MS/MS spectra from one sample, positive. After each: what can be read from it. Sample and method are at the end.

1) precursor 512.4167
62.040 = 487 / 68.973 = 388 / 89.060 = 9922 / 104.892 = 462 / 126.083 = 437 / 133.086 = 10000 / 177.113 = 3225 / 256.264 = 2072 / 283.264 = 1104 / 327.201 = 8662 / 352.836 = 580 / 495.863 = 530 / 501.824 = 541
Ion formula C26H58NO8+; adduct and structure open. Likely class: Organooxygen compounds.
Annotated peaks: 327.201 = C14H31O8+ | 256.264 = C16H34NO+ | 177.113 = C8H17O4+ | 133.086 = C6H13O3+ | 89.060 = C4H9O2+

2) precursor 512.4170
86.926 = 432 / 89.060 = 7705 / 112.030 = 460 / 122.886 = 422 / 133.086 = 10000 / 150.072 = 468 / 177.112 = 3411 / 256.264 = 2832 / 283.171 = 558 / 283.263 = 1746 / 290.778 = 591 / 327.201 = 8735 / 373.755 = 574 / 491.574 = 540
Ion formula C26H58NO8+; adduct and structure open. Likely class: Organooxygen compounds.
Annotated peaks: 327.201 = C14H31O8+ | 256.264 = C16H34NO+ | 177.112 = C8H17O4+ | 133.086 = C6H13O3+ | 89.060 = C4H9O2+

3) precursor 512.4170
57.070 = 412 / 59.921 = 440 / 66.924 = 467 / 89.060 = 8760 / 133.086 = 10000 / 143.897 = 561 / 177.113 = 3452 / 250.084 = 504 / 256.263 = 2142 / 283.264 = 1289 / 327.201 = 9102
Ion formula C26H58NO8+; adduct and structure open. Likely class: Organooxygen compounds.
Annotated peaks: 327.201 = C14H31O8+ | 256.263 = C16H34NO+ | 177.113 = C8H17O4+ | 133.086 = C6H13O3+ | 89.060 = C4H9O2+ | 57.070 = C4H9+

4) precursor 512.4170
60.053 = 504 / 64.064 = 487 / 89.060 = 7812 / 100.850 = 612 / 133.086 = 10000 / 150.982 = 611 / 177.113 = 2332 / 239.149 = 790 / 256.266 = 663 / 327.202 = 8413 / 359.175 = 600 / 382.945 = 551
Ion C26H58NO8+, likely [M+NH4]+ of C26H54O8; structure open. Likely class: Organooxygen compounds.
Possible structures for C26H54O8 [M+NH4]+ (probability): 0.30 Dodecylheptaglycol, CCCCCCCCCCCCOCCOCCOCCOCCOCCOCCOCCO | 0.05 CCCCCCCCCCC(C)OCCOCCOCCOCCOCCOCCOCCO (in silico) | 0.65 something else
Annotated peaks: 327.202 = C14H31O8+ | 239.149 = C10H23O6+ | 133.086 = C6H13O3+ | 89.060 = C4H9O2+

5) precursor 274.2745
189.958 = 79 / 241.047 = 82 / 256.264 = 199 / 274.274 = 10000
Ion formula C16H36NO2+; adduct and structure open.
Annotated peaks: 274.274 = C16H36NO2+ precursor | 256.264 = C16H34NO+

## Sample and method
Organism: Homo sapiens
Instrument: Thermo Q Exactive Orbitrap
Preparation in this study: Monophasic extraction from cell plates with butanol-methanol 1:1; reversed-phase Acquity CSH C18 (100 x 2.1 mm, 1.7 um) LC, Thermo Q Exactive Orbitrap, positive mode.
Material: prostate cancer cells
Strain: 22Rv1
Genotype: wild type control
Extract: butanol-methanol 1:1
Sample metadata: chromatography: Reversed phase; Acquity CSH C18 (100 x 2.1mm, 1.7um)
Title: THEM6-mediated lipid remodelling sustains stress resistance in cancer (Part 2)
